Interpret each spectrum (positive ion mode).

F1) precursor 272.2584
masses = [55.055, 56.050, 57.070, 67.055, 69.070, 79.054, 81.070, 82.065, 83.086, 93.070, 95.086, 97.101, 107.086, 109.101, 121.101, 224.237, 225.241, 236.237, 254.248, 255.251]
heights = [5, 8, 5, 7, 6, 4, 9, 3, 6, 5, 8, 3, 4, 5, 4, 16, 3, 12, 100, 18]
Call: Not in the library, but it fragments like SPB 17:1;O2 offset by -14.0157 = -CH2. So [M+H]+ of C16H33NO2. Likely change: one CH2 fewer (demethylated form or lower homolog). The link is tentative. It comes off at 4.5 min.
Peak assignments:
55.055 C4H7+
56.050 C3H6N+
57.070 C4H9+
67.055 C5H7+
69.070 C5H9+
79.054 C6H7+ (C10H27NO2 lost)
81.070 C6H9+ (C10H25NO2 lost)
82.065 C5H8N+ (C11H26O2 lost)
83.086 C6H11+ (C10H23NO2 lost)
93.070 C7H9+ (C9H25NO2 lost)
95.086 C7H11+ (C9H23NO2 lost)
97.101 C7H13+ (C9H21NO2 lost)
107.086 C8H11+ (C8H23NO2 lost)
109.101 C8H13+ (C8H21NO2 lost)
121.101 C9H13+ (C7H21NO2 lost)
224.237 C15H30N+ (CH4O2 lost)
236.237 C16H30N+ (2 H2O lost)
254.248 C16H32NO+ (H2O lost)

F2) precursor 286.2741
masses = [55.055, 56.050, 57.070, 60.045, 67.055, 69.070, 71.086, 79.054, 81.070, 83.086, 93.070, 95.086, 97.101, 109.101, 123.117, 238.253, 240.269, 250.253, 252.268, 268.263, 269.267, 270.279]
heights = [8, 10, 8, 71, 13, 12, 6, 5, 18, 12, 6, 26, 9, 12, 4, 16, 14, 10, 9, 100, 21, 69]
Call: Ion C17H36NO2+, likely [M+H]+ of C17H35NO2; structure open. It comes off at 4.7 min.
Peak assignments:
55.055 C4H7+
56.050 C3H6N+
57.070 C4H9+
60.045 C2H6NO+
67.055 C5H7+
69.070 C5H9+
71.086 C5H11+
79.054 C6H7+
81.070 C6H9+
83.086 C6H11+
93.070 C7H9+ (C10H27NO2 lost)
95.086 C7H11+ (C10H25NO2 lost)
97.101 C7H13+ (C10H23NO2 lost)
109.101 C8H13+ (C9H23NO2 lost)
123.117 C9H15+ (C8H21NO2 lost)
238.253 C16H32N+ (CH4O2 lost)
240.269 C16H34N+ (CH2O2 lost)
250.253 C17H32N+ (2 H2O lost)
268.263 C17H34NO+ (H2O lost)

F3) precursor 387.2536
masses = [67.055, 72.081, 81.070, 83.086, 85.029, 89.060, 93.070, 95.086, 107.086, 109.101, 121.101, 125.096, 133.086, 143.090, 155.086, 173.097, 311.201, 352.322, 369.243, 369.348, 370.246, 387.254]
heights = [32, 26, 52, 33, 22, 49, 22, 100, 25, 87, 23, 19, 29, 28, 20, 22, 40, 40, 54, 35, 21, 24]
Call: Ion formula C24H35O4+; adduct and structure open. It comes off at 4.4 min.
Structure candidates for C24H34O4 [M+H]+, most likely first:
0.19 Bufalin, CC12CCC(O)CC1CCC1C2CCC2(C)C(c3ccc(=O)oc3)CCC12O
0.81 not listed
Peak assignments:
67.055 C5H7+
81.070 C6H9+
83.086 C6H11+
85.029 C4H5O2+
93.070 C7H9+
95.086 C7H11+
107.086 C8H11+
109.101 C8H13+
121.101 C9H13+
125.096 C8H13O+
155.086 C12H11+
173.097 C12H13O+
311.201 C21H27O2+ (C3H8O2 lost)
369.243 C24H33O3+ (H2O lost)
387.254 C24H35O4+ precursor

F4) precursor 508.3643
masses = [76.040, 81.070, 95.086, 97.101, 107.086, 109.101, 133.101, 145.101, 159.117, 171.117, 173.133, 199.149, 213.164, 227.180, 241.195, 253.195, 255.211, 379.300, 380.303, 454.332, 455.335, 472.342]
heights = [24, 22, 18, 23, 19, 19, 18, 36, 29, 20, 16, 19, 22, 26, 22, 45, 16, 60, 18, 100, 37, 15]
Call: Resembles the [M+H]+ spectrum of a known compound (CC(CCCNCC(=O)O)C1CCC2C3C(O)CC4CC(O)CCC4(C)C3CC(O)C12C, m/z 452.3370); the precursor differs by +C3H4O. Ion C29H50NO6+, neutral C29H49NO6. Treat the relationship as a lead only. It comes off at 4.5 min.
Peak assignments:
81.070 C6H9+
95.086 C7H11+
107.086 C8H11+
109.101 C8H13+
133.101 C10H13+
145.101 C11H13+
159.117 C12H15+
171.117 C13H15+
173.133 C13H17+
199.149 C15H19+
213.164 C16H21+
227.180 C17H23+
241.195 C18H25+
253.195 C19H25+
379.300 C27H39O+ (C2H11NO5 lost)
454.332 C29H44NO3+ (3 H2O lost)
472.342 C29H46NO4+ (2 H2O lost)

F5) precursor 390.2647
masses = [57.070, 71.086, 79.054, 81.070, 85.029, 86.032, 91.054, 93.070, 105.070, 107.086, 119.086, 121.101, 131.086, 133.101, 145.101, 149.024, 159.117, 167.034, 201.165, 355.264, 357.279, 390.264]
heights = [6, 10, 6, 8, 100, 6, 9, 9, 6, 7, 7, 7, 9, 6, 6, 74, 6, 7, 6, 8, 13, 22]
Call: Ion formula C23H36NO4+; adduct and structure open. Likely class: Fatty Acyls. It comes off at 4.6 min.
Peak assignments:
57.070 C4H9+
71.086 C5H11+
79.054 C6H7+
81.070 C6H9+
85.029 C4H5O2+
91.054 C7H7+
93.070 C7H9+
105.070 C8H9+
107.086 C8H11+
119.086 C9H11+
121.101 C9H13+
131.086 C10H11+
133.101 C10H13+
145.101 C11H13+
149.024 C8H5O3+
159.117 C12H15+
167.034 C8H7O4+
201.165 C15H21+ (C8H15NO4 lost)
390.264 C23H36NO4+ precursor

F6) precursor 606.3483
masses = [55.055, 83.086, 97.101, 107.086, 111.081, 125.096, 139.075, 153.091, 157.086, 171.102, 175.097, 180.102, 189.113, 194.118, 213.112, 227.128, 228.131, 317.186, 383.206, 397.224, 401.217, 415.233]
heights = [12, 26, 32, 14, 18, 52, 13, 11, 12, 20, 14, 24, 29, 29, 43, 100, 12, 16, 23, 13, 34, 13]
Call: Ion formula C29H52NO12+; adduct and structure open. Likely class: Glycerolipids. It comes off at 4.7 min.
Peak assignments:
55.055 C4H7+
83.086 C6H11+
97.101 C7H13+
107.086 C8H11+
111.081 C7H11O+
125.096 C8H13O+
139.075 C8H11O2+
153.091 C9H13O2+
157.086 C8H13O3+
171.102 C9H15O3+
175.097 C8H15O4+
180.102 C10H14NO2+
189.113 C9H17O4+
194.118 C11H16NO2+
213.112 C11H17O4+
227.128 C12H19O4+
383.206 C20H31O7+
401.217 C20H33O8+
415.233 C21H35O8+ (C8H17NO4 lost)

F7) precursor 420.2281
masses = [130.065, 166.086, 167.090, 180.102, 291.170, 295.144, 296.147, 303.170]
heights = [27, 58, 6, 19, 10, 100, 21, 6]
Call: Tentative composition C25H30N3O3+. It comes off at 4.2 min.
Peak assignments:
130.065 C9H8N+
166.086 C9H12NO2+
180.102 C10H14NO2+
291.170 C16H23N2O3+ (C9H7N lost)
295.144 C18H19N2O2+ (C7H11NO lost)
303.170 C17H23N2O3+ (C8H7N lost)

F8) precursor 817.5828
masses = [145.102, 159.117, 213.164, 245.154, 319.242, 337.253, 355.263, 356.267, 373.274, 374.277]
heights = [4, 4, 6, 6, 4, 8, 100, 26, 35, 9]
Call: Ion formula C48H81O10+; adduct and structure open. Likely class: Steroids and steroid derivatives. It comes off at 4.3 min.
Structure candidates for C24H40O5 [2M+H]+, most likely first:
0.30 cholic acid, CC(CCC(=O)O)C1CCC2C3C(O)CC4CC(O)CCC4(C)C3CC(O)C12C
0.70 not listed
Peak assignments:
213.164 C16H21+
245.154 C16H21O2+
319.242 C24H31+
337.253 C24H33O+
355.263 C24H35O2+
373.274 C24H37O3+

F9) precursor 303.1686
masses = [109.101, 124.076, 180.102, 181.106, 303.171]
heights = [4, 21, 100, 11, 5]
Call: Not annotated. It comes off at 4.5 min.

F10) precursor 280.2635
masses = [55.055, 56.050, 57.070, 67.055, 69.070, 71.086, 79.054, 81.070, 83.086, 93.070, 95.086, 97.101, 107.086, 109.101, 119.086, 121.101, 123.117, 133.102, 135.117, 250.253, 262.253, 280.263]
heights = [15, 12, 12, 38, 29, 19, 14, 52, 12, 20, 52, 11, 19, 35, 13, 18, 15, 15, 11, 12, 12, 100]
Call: Ion formula C18H34NO+; adduct and structure open. It comes off at 4.7 min.
Peak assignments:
55.055 C4H7+
56.050 C3H6N+
57.070 C4H9+
67.055 C5H7+
69.070 C5H9+
71.086 C5H11+
79.054 C6H7+
81.070 C6H9+ (C12H25NO lost)
83.086 C6H11+ (C12H23NO lost)
93.070 C7H9+ (C11H25NO lost)
95.086 C7H11+ (C11H23NO lost)
97.101 C7H13+ (C11H21NO lost)
107.086 C8H11+ (C10H23NO lost)
109.101 C8H13+ (C10H21NO lost)
119.086 C9H11+ (C9H23NO lost)
121.101 C9H13+ (C9H21NO lost)
123.117 C9H15+ (C9H19NO lost)
133.102 C10H13+ (C8H21NO lost)
135.117 C10H15+ (C8H19NO lost)
250.253 C17H32N+ (CH2O lost)
262.253 C18H32N+ (H2O lost)
280.263 C18H34NO+ precursor

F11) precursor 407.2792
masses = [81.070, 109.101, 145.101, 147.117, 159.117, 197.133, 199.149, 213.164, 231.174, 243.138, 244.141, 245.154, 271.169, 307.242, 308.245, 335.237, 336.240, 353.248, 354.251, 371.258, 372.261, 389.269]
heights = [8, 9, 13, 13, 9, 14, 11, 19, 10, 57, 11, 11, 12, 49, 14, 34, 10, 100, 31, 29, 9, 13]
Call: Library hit: 3-alpha-7-beta-12-keto; C24H38O5; [M+H]+; C12CC(O)CCC1(C)C1CC(=O)C3(C)C(C(C)CCC(=O)O)CCC3C1C(O)C2. Belongs to Lipids and lipid-like molecules / Steroids and steroid derivatives. It comes off at 4.0 min.
Peak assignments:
81.070 C6H9+
109.101 C8H13+
145.101 C11H13+
147.117 C11H15+
159.117 C12H15+
197.133 C15H17+
199.149 C15H19+
213.164 C16H21+ (C8H18O5 lost)
231.174 C16H23O+ (C8H16O4 lost)
245.154 C16H21O2+ (C8H18O3 lost)
307.242 C23H31+ (CH8O5 lost)
335.237 C24H31O+ (H8O4 lost)
353.248 C24H33O2+ (3 H2O lost)
371.258 C24H35O3+ (2 H2O lost)
389.269 C24H37O4+ (H2O lost)

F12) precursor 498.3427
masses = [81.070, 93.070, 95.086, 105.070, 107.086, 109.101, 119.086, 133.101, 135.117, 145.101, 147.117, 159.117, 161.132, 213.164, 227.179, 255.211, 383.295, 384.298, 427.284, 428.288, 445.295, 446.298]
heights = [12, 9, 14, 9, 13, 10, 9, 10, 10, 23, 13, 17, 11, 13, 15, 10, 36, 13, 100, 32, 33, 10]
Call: Ion C27H48NO7+, likely [M+NH4]+ of C27H44O7; structure open. Likely class: Steroids and steroid derivatives. It comes off at 4.3 min.
Structure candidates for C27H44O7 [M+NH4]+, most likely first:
0.13 CC(CCCC(C(=O)O)C(=O)O)C1CCC2C3C(O)CC4CC(O)CCC4(C)C3CC(O)C12C (in silico)
0.87 not listed
Peak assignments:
81.070 C6H9+
93.070 C7H9+
95.086 C7H11+
105.070 C8H9+
107.086 C8H11+
109.101 C8H13+
119.086 C9H11+
133.101 C10H13+
135.117 C10H15+
145.101 C11H13+
147.117 C11H15+
159.117 C12H15+
161.132 C12H17+
213.164 C16H21+
227.179 C17H23+
255.211 C19H27+
383.295 C26H39O2+ (CH9NO5 lost)
427.284 C27H39O4+ (H9NO3 lost)
445.295 C27H41O5+ (2 H2O + NH3 lost)

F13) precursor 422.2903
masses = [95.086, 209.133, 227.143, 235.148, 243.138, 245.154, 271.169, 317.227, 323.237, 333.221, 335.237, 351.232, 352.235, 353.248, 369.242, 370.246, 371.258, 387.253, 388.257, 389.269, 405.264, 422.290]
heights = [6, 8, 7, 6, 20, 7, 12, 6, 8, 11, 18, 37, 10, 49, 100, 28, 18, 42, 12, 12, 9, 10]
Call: Ion C24H40NO5+, likely [M+NH4]+ of C24H36O5; structure open. Likely class: Steroids and steroid derivatives. It comes off at 4.1 min.
Structure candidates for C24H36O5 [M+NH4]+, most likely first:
0.15 3a-7,12-diketo-cholanic-acid, CC(CCC(=O)O)C1CCC2C3C(=O)CC4CC(O)CCC4(C)C3CC(=O)C12C
0.06 3alpha,12alpha-Dihydroxy-6-oxo-5beta-chol-7-en-24-oic Acid, CC(CCC(=O)O)C1CCC2C3=CC(=O)C4CC(O)CCC4(C)C3CC(O)C21C
0.05 6,7-diketolithocholic acid, CC(CCC(=O)O)C1CCC2C3C(=O)C(=O)C4CC(O)CCC4(C)C3CCC12C
0.74 not listed
Peak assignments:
95.086 C7H11+
209.133 C16H17+
227.143 C16H19O+ (C8H21NO4 lost)
245.154 C16H21O2+ (C8H19NO3 lost)
323.237 C23H31O+ (CH9NO4 lost)
333.221 C24H29O+ (H11NO4 lost)
351.232 C24H31O2+ (H9NO3 lost)
369.242 C24H33O3+ (2 H2O + NH3 lost)
387.253 C24H35O4+ (H2O + NH3 lost)
405.264 C24H37O5+ (NH3 lost)
422.290 C24H40NO5+ precursor

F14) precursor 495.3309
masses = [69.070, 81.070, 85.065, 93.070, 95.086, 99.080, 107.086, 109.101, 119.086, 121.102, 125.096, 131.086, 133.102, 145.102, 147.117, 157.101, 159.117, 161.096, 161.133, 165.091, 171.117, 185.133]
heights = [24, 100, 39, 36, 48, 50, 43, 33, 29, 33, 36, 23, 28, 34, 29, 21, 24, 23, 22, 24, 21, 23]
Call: Ion formula C28H47O7+; adduct and structure open. It comes off at 4.1 min.
Structure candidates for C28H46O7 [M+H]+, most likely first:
0.10 Pladienolide A, CCC(O)C(C)C1OC1CC(C)C=CC=C(C)C1OC(=O)CC(O)CCC(C)(O)C(O)C=CC1C
0.07 CCC(O)C(C)C1OC1CC(C)C=CC=CC1OC(=O)C(C)C(O)CCC(C)(O)C(O)C=CC1C
0.04 CCC(O)C(C)C1OC1CC(C)(O)C=CC=C(C)C1OC(=O)CC(O)CCC(C)(O)CC=CC1C
0.03 CCC(O)C(C)C1OC1CC(C)C=CC=C(C)C1OC(=O)CC(O)CCC(C)(O)CCC(=O)C1C
0.76 not listed
Peak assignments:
69.070 C5H9+
81.070 C6H9+
85.065 C5H9O+
93.070 C7H9+
95.086 C7H11+
99.080 C6H11O+
107.086 C8H11+
109.101 C8H13+
119.086 C9H11+
121.102 C9H13+
125.096 C8H13O+
131.086 C10H11+
133.102 C10H13+
145.102 C11H13+
147.117 C11H15+
157.101 C12H13+
159.117 C12H15+
161.096 C11H13O+
161.133 C12H17+
165.091 C10H13O2+
171.117 C13H15+
185.133 C14H17+

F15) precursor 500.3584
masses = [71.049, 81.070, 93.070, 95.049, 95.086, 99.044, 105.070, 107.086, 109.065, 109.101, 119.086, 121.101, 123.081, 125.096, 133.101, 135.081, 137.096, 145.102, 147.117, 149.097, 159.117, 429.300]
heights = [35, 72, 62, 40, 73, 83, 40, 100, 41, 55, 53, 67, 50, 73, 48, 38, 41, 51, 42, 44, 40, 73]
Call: Ion C27H50NO7+, likely [M+NH4]+ of C27H46O7; structure open. It comes off at 4.2 min.
Peak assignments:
71.049 C4H7O+
81.070 C6H9+
93.070 C7H9+
95.049 C6H7O+
95.086 C7H11+
99.044 C5H7O2+
105.070 C8H9+
107.086 C8H11+
109.065 C7H9O+
109.101 C8H13+
119.086 C9H11+
121.101 C9H13+
123.081 C8H11O+
125.096 C8H13O+
133.101 C10H13+
135.081 C9H11O+
137.096 C9H13O+
145.102 C11H13+
147.117 C11H15+
149.097 C10H13O+
159.117 C12H15+
429.300 C27H41O4+ (H9NO3 lost)

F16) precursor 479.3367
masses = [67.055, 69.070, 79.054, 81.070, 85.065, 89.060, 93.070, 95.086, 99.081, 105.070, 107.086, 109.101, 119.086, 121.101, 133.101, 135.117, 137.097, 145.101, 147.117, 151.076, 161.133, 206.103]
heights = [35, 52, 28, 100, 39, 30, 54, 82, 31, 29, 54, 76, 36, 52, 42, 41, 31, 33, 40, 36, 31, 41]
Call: Ion C28H47O6+, likely [M+H]+ of C28H46O6; structure open. It comes off at 4.6 min.
Peak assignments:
67.055 C5H7+
69.070 C5H9+
79.054 C6H7+
81.070 C6H9+
85.065 C5H9O+
93.070 C7H9+
95.086 C7H11+
99.081 C6H11O+
105.070 C8H9+
107.086 C8H11+
109.101 C8H13+
119.086 C9H11+
121.101 C9H13+
133.101 C10H13+
135.117 C10H15+
137.097 C9H13O+
145.101 C11H13+
147.117 C11H15+
151.076 C9H11O2+
161.133 C12H17+

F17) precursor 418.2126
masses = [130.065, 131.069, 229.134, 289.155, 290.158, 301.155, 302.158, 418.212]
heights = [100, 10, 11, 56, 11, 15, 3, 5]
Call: Ion C25H28N3O3+, likely [M+H]+ of C25H27N3O3; structure open. It comes off at 4.5 min.
Peak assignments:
130.065 C9H8N+
229.134 C14H17N2O+ (C11H11NO2 lost)
289.155 C16H21N2O3+ (C9H7N lost)
301.155 C17H21N2O3+ (C8H7N lost)
418.212 C25H28N3O3+ precursor

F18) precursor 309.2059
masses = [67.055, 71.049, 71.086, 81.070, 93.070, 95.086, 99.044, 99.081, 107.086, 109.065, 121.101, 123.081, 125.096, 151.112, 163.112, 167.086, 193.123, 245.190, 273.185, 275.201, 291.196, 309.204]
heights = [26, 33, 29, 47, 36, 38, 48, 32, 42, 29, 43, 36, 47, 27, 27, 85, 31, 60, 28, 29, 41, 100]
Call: Unassigned. It comes off at 4.4 min.

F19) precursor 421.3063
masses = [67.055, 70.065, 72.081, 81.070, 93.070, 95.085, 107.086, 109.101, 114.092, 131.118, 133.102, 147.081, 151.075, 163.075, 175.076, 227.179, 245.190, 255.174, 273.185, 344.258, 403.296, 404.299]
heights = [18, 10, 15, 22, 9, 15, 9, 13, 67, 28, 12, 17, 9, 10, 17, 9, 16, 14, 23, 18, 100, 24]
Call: Ion C24H41N2O4+, likely [M+H]+ of C24H40N2O4; structure open. It comes off at 4.6 min.
Peak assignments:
67.055 C5H7+
70.065 C4H8N+
72.081 C4H10N+
81.070 C6H9+
93.070 C7H9+
95.085 C7H11+
107.086 C8H11+
109.101 C8H13+
114.092 C6H12NO+
131.118 C6H15N2O+
133.102 C10H13+
147.081 C10H11O+
151.075 C9H11O2+
163.075 C10H11O2+
175.076 C11H11O2+
227.179 C17H23+ (C7H18N2O4 lost)
245.190 C17H25O+ (C7H16N2O3 lost)
273.185 C18H25O2+ (C6H16N2O2 lost)
344.258 C22H34NO2+ (C2H7NO2 lost)
403.296 C24H39N2O3+ (H2O lost)

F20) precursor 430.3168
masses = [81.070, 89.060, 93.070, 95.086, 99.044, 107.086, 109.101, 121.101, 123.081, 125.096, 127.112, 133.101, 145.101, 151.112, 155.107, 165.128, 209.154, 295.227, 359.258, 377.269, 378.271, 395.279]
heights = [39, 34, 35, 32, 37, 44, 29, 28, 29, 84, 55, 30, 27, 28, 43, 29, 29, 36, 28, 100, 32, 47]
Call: Ion C23H44NO6+, likely [M+NH4]+ of C23H40O6; structure open. It comes off at 4.1 min.
Peak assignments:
81.070 C6H9+
93.070 C7H9+
95.086 C7H11+
99.044 C5H7O2+
107.086 C8H11+
109.101 C8H13+
121.101 C9H13+
123.081 C8H11O+
125.096 C8H13O+
127.112 C8H15O+
133.101 C10H13+
145.101 C11H13+
151.112 C10H15O+
155.107 C9H15O2+
165.128 C11H17O+
209.154 C13H21O2+
295.227 C18H31O3+ (C5H13NO3 lost)
359.258 C23H35O3+ (H9NO3 lost)
377.269 C23H37O4+ (2 H2O + NH3 lost)
395.279 C23H39O5+ (H2O + NH3 lost)

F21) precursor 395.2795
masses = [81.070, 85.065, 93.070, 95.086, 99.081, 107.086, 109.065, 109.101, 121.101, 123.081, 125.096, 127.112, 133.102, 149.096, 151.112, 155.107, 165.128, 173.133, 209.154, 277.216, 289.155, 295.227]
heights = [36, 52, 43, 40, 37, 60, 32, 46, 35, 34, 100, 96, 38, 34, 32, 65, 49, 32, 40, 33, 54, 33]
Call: Ion formula C23H39O5+; adduct and structure open. May be an in-source fragment of F20. It comes off at 4.1 min.
Peak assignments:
81.070 C6H9+
85.065 C5H9O+
93.070 C7H9+
95.086 C7H11+
99.081 C6H11O+
107.086 C8H11+
109.065 C7H9O+
109.101 C8H13+
121.101 C9H13+
123.081 C8H11O+
125.096 C8H13O+
127.112 C8H15O+
133.102 C10H13+
149.096 C10H13O+
151.112 C10H15O+
155.107 C9H15O2+
165.128 C11H17O+
173.133 C13H17+
209.154 C13H21O2+ (C10H18O3 lost)
277.216 C18H29O2+ (C5H10O3 lost)
295.227 C18H31O3+ (C5H8O2 lost)

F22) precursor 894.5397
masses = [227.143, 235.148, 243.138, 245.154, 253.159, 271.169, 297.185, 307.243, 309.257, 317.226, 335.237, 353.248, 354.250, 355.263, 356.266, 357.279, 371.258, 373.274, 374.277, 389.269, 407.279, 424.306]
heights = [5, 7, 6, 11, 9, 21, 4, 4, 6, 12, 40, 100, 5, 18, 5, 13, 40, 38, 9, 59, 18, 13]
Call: Unknown. It comes off at 4.0 min.

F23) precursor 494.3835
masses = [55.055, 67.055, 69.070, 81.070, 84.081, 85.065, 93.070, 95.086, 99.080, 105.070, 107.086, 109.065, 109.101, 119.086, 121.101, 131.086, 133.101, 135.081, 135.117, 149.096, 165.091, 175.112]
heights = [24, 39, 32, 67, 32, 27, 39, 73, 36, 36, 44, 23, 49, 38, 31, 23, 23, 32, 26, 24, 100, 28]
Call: Ion formula C29H52NO5+; adduct and structure open. Likely class: Prenol lipids. It comes off at 4.7 min.
Peak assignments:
55.055 C4H7+
67.055 C5H7+
69.070 C5H9+
81.070 C6H9+
85.065 C5H9O+
93.070 C7H9+
95.086 C7H11+
99.080 C6H11O+
105.070 C8H9+
107.086 C8H11+
109.065 C7H9O+
109.101 C8H13+
119.086 C9H11+
121.101 C9H13+
131.086 C10H11+
133.101 C10H13+
135.081 C9H11O+
135.117 C10H15+
149.096 C10H13O+
165.091 C10H13O2+
175.112 C12H15O+

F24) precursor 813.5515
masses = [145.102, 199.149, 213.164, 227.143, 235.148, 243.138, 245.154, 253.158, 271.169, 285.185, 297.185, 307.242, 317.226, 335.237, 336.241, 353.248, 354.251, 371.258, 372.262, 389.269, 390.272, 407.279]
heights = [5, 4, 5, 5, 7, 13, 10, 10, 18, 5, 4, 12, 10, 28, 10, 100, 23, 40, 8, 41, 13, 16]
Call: Ion formula C48H77O10+; adduct and structure open. Likely class: Steroids and steroid derivatives. It comes off at 4.0 min.
Peak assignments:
145.102 C11H13+
199.149 C15H19+
213.164 C16H21+
227.143 C16H19O+
235.148 C18H19+
243.138 C16H19O2+
245.154 C16H21O2+
253.158 C18H21O+
271.169 C18H23O2+
285.185 C19H25O2+
297.185 C20H25O2+
307.242 C23H31+
317.226 C24H29+
335.237 C24H31O+
353.248 C24H33O2+
371.258 C24H35O3+
389.269 C24H37O4+
407.279 C24H39O5+

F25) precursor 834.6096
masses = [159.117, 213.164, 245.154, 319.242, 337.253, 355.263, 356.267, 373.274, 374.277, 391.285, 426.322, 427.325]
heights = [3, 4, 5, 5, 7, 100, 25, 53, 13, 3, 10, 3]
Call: Ion formula C48H84NO10+; adduct and structure open. It comes off at 4.3 min.
Peak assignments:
245.154 C16H21O2+
319.242 C24H31+
337.253 C24H33O+
355.263 C24H35O2+
373.274 C24H37O3+
426.322 C24H44NO5+

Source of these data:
Organism or sample type: Homo sapiens
Instrument: Q Exactive
Study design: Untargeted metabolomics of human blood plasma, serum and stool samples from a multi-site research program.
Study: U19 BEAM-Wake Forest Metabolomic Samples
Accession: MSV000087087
